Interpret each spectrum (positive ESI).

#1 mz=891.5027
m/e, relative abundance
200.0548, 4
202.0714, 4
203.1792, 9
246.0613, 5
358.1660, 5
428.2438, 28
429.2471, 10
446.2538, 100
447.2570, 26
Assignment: Unassigned. Eluted at 6.2 min.

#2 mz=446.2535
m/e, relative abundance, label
95.0845, 4, C7H11+
109.1002, 5, C8H13+
119.0852, 8, C9H11+
133.1010, 6, 
140.0333, 5, 
147.1167, 6, C11H15+
156.0649, 7, C7H10NO3+
187.1481, 4, C14H19+
198.0751, 9, C9H12NO4+
200.0551, 12, C8H10NO5+
202.0706, 10, C8H12NO5+
203.1793, 34, C15H23+
204.1827, 5, 
219.2106, 4, C16H27+ from *C1C(C(C)=CC)C=CC2CC(C)CC(C)C21
227.1796, 6, C17H23+
244.0812, 12, C10H14NO6+
246.0609, 8, 
346.1649, 4, C19H24NO5+
350.1609, 10, 
358.1646, 9, C20H24NO5+ loss of C5H12O
376.1755, 8, C20H26NO6+ loss of C5H10
428.2431, 90, C25H34NO5+ loss of H2O
429.2464, 24, 
446.2535, 100, C25H36NO6+ precursor
Assignment: Level 2: C25H35NO6 | [M+H]+ | CC=C(C)C1C=CC2CC(C)CC(C)C2C1C(O)=C1C(=O)NC(CC(C)(O)C(=O)O)C1=O. (Lipids and lipid-like molecules > Prenol lipids). Eluted at 6.3 min.

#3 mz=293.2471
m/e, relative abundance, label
87.0426, 6, 
95.0494, 6, C6H7O+
113.0590, 65, C6H9O2+
133.1016, 3, C10H13+
293.2473, 100, C19H33O2+ precursor
Assignment: Ion formula C19H33O2+; adduct and structure open. Eluted at 6.5 min.
Ranked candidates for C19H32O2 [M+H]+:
2-methyl-4-tetradec-13-enyl-2H-furan-5-one, C=CCCCCCCCCCCCCC1=CC(C)OC1=O: 7%
other: 93%

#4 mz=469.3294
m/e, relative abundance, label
109.1015, 1, C8H13+
119.0853, 2, C9H11+
121.1012, 4, C9H13+
123.0803, 2, C8H11O+
133.0871, 3, 
135.1161, 3, C10H15+
145.1015, 1, C11H13+
147.1168, 2, C11H15+
149.0953, 2, C10H13O+
149.1316, 2, C11H17+
151.0755, 1, C9H11O2+
165.1243, 1, 
175.1488, 2, 
177.1628, 2, C13H21+
187.1461, 2, 
189.1635, 4, C14H21+
197.1366, 1, 
207.1772, 1, 
208.1705, 1, 
215.1442, 2, 
217.1575, 2, C15H21O+
219.1357, 1, 
233.1534, 3, C15H21O2+
235.1682, 4, C15H23O2+
253.1948, 1, C19H25+
263.1601, 1, 
271.2073, 2, 
317.2096, 4, C20H29O3+
423.3237, 4, C29H43O2+ loss of CH2O2
424.3326, 3, C29H44O2+•
427.3604, 1, 
428.3619, 2, 
466.3242, 1, 
467.2528, 4, 
467.3162, 2, 
469.3307, 100, C30H45O4+ precursor
Assignment: Ion formula C30H45O4+; adduct and structure open. Eluted at 6.6 min.

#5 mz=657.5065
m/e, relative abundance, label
321.2399, 100, C18H34NaO3+
322.2442, 20, 
359.2560, 34, 
360.2661, 6, 
Assignment: Ion C39H70NaO6+, likely [M+Na]+ of C39H70O6; structure open. Eluted at 6.7 min.

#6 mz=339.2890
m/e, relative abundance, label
79.0531, 27, C6H7+
81.0680, 19, 
83.0874, 9, 
85.0280, 19, C4H5O2+
87.0425, 20, 
93.0707, 9, 
95.0855, 22, C7H11+
97.0982, 16, 
107.0876, 28, 
109.1003, 21, C8H13+
113.0604, 21, C6H9O2+
114.0629, 18, 
119.0841, 9, 
121.0998, 23, 
122.1031, 13, 
123.1139, 13, 
131.0813, 10, 
133.1024, 14, 
139.1119, 22, C9H15O+
145.1004, 13, C11H13+
147.1156, 29, C11H15+
149.1341, 25, 
150.1166, 10, 
155.1068, 12, C9H15O2+
159.1156, 16, C12H15+
175.1497, 12, 
203.1740, 12, 
217.2012, 10, 
225.1765, 10, 
247.2459, 29, 
263.2386, 23, 
285.2565, 44, C21H33+ loss of 3 H2O
303.2678, 37, C21H35O+ loss of 2 H2O
321.2782, 100, C21H37O2+ loss of H2O
322.2740, 15, 
339.2857, 24, C21H39O3+ precursor
Assignment: Ion formula C21H39O3+; adduct and structure open. Eluted at 6.9 min.

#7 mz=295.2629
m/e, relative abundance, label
87.0434, 5, C4H7O2+
95.0482, 7, C6H7O+
113.0591, 59, C6H9O2+
114.0636, 3, 
295.2632, 100, C19H35O2+ precursor
Assignment: Ion formula C19H35O2+; adduct and structure open. Eluted at 6.9 min.

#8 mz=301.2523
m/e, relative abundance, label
79.0537, 16, C6H7+
81.0329, 55, C5H5O+
81.0700, 15, C6H9+
82.0368, 5, 
83.0839, 5, 
85.1021, 5, 
91.0549, 9, C7H7+
93.0700, 13, C7H9+
95.0488, 68, C6H7O+
95.0841, 17, 
96.0517, 6, 
105.0686, 6, 
107.0488, 22, C7H7O+
107.0814, 4, 
109.1011, 11, C8H13+
117.0701, 5, C9H9+
119.0858, 6, C9H11+
121.0630, 9, 
121.0991, 16, 
123.0807, 5, C8H11O+
123.1174, 8, C9H15+
131.0852, 8, C10H11+
133.0985, 10, 
135.0801, 6, C9H11O+
135.1156, 15, C10H15+
137.1304, 6, 
147.1175, 5, 
159.1209, 5, 
165.1271, 16, C11H17O+
179.1454, 5, 
187.1486, 6, C14H19+
189.1257, 5, 
205.1587, 12, C14H21O+ loss of C7H12
219.2131, 7, 
283.2386, 5, 
301.2527, 100, C21H33O+ precursor
Assignment: Ion formula C21H33O+; adduct and structure open. Eluted at 7.2 min.
Ranked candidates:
2-[(1E,8Z,11Z)-heptadeca-1,8,11-trienyl]furan, CCCCCC=CCC=CCCCCCC=Cc1ccco1 as [M+H]+: 44%
1,4-Epoxy-16-hydroxyheneicos-1,3,12,14-tetraene, CCCCCC(O)C=CC=CCCCCCCCc1ccco1 as [M+H-H2O]+: 9%
other: 47%

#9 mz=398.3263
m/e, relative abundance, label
81.0307, 9, 
83.0861, 6, C6H11+
95.0851, 13, C7H11+
97.0993, 5, 
107.0852, 11, C8H11+
109.1005, 8, C8H13+
119.0875, 5, 
123.0765, 4, 
133.0851, 5, 
133.1031, 6, 
145.1027, 6, 
159.1170, 8, C12H15+
285.2597, 9, 
303.2687, 100, C21H35O+ loss of C2H9NO3
304.2712, 19, 
321.2785, 44, C21H37O2+ loss of C2H7NO2
322.2816, 9, 
Assignment: Ion C23H44NO4+, likely [M+NH4]+ of C23H40O4; structure open. Eluted at 7.4 min.

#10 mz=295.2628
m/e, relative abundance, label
79.0513, 5, 
81.0670, 7, 
83.0842, 12, 
85.0278, 16, C4H5O2+
86.0299, 7, 
95.0488, 12, C6H7O+
95.0854, 10, C7H11+
96.0517, 5, 
96.0778, 3, 
97.1008, 4, C7H13+
107.0867, 4, 
109.0643, 8, C7H9O+
109.1019, 5, C8H13+
111.1146, 4, 
112.1177, 4, 
113.0592, 79, C6H9O2+
114.0604, 10, 
117.0722, 4, 
119.0834, 9, 
133.1009, 5, C10H13+
135.1164, 13, C10H15+
137.0473, 5, 
183.1435, 4, 
205.0538, 3, 
222.2165, 4, 
247.2393, 3, 
259.2393, 9, 
260.2419, 7, 
277.2486, 4, 
295.2625, 100, C19H35O2+ precursor
Assignment: Ion formula C19H35O2+; adduct and structure open. Eluted at 7.4 min.
Ranked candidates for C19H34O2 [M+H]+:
2-methylpropyl (2E,4E)-3,7,11-trimethyldodeca-2,4-dienoate, CC(C=CCC(C)CCCC(C)C)=CC(=O)OCC(C)C: 15%
butan-2-yl (2E,4E)-3,7,11-trimethyldodeca-2,4-dienoate, CCC(C)OC(=O)C=C(C)C=CCC(C)CCCC(C)C: 11%
propan-2-yl 3,8,11-trimethyltrideca-2,4-dienoate, CCC(C)CCC(C)CCC=CC(C)=CC(=O)OC(C)C: 4%
other: 70%

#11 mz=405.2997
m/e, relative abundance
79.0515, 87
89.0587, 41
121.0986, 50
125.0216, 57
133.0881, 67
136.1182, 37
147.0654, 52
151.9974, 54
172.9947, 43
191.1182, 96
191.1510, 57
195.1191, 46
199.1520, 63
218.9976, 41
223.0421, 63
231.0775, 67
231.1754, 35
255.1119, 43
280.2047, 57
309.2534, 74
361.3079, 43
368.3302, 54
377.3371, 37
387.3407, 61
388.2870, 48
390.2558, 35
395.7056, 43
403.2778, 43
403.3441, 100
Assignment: Unassigned. Eluted at 7.8 min.

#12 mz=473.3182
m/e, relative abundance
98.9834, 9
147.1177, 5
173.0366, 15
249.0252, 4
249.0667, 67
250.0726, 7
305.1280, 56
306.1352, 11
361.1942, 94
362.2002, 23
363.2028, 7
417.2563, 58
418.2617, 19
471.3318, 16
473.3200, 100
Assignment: Unknown. Eluted at 8.4 min.

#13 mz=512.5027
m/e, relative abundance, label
99.1224, 3, 
117.0919, 8, 
123.1200, 4, 
216.0434, 4, 
236.2368, 15, C16H30N+
240.2688, 5, C16H34N+
242.2486, 19, 
243.2486, 5, 
252.2694, 18, 
253.2744, 4, 
256.2676, 4, 
264.2676, 21, C18H34N+
265.2783, 3, 
270.2779, 33, C17H36NO+
271.2845, 8, 
288.2878, 13, C17H38NO2+
474.4680, 10, 
476.4788, 9, 
492.4810, 27, 
493.4821, 8, 
494.4937, 76, C32H64NO2+ loss of H2O
495.4929, 21, 
496.5010, 9, 
497.4940, 4, 
510.3956, 5, 
512.5040, 100, C32H66NO3+ precursor
Assignment: Ion C32H66NO3+, likely [M+H]+ of C32H65NO3; structure open. Class: Sphingolipids. Eluted at 9.4 min.

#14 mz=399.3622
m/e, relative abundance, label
83.0453, 1, 
83.0847, 1, C6H11+
95.0827, 1, 
97.0642, 11, C6H9O+
97.1011, 1, C7H13+
107.0849, 1, C8H11+
109.0648, 13, C7H9O+
110.0697, 2, 
121.0651, 1, C8H9O+
122.1073, 1, 
123.0799, 4, C8H11O+
123.1180, 1, 
133.1000, 1, C10H13+
137.0969, 1, 
147.1186, 1, 
149.1315, 1, C11H17+
159.1165, 1, C12H15+
161.1323, 1, C12H17+
163.1490, 1, 
177.1273, 1, C12H17O+
201.1614, 1, 
203.1444, 2, 
207.2115, 1, 
213.1617, 1, 
215.1752, 1, 
217.1608, 1, 
231.1718, 1, 
241.1902, 1, 
255.2059, 1, 
381.3478, 2, 
397.3813, 1, 
399.3617, 100, C28H47O+ precursor
Assignment: Ion C28H47O+, likely [M+H]+ of C28H46O; structure open. Class: Steroids and steroid derivatives. Eluted at 9.7 min.
Ranked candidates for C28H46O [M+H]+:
campest-4-en-3-one, CC(C)C(C)CCC(C)C1CCC2C3CCC4=CC(=O)CCC4(C)C3CCC12C: 48%
CCC(C)CCCC(C)C1CCC2C3CCC4=CC(=O)CCC4(C)C3CCC12C: 10%
CCC(CCCC1CCC2C3CCC4=CC(=O)CCC4(C)C3CCC12C)C(C)C: 4%
CC(C)CCCC(C)C1CCC2C3C(C)CC4=CC(=O)CCC4(C)C3CCC12C: 4%
CC(C)CCCC(C)C1CCC2C3CC(C)C4=CC(=O)CCC4(C)C3CCC12C: 4%
other: 30%

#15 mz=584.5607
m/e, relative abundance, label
149.0804, 2, C6H13O4+
177.1614, 3, 
181.1576, 2, C12H21O+
199.1973, 2, 
233.2242, 3, 
252.2645, 5, 
268.2627, 3, C17H34NO+
268.2960, 6, 
269.2636, 2, 
270.2789, 9, C17H36NO+
272.2599, 5, 
273.2669, 3, 
280.2984, 15, C19H38N+
281.3023, 9, 
298.3086, 35, C19H40NO+
299.3112, 9, 
308.2982, 3, 
316.3203, 5, C19H42NO2+
340.3229, 5, 
506.4923, 4, C33H64NO2+ loss of C3H10O2
524.5016, 21, C33H66NO3+ loss of C3H8O
525.5058, 8, 
526.5073, 3, 
530.5511, 3, 
548.5430, 11, 
549.5323, 3, 
558.0287, 4, 
564.5374, 3, 
566.5508, 52, C36H72NO3+ loss of H2O
567.5505, 13, 
568.5655, 4, 
582.5523, 3, 
582.8607, 3, 
584.5620, 100, C36H74NO4+ precursor
Assignment: Ion C36H74NO4+, likely [M+H]+ of C36H73NO4; structure open. Class: Sphingolipids. Eluted at 9.9 min.

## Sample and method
Organism or sample type: Homo sapiens
MS platform: maXis impact HD
Method: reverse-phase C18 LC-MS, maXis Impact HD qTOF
Material: stool (fecal swab)
Extract: 90% ethanol-water
Dataset: American Gut Phase 1 - Metabolomics
Keywords: human, stool, fecal, metabolome
MassIVE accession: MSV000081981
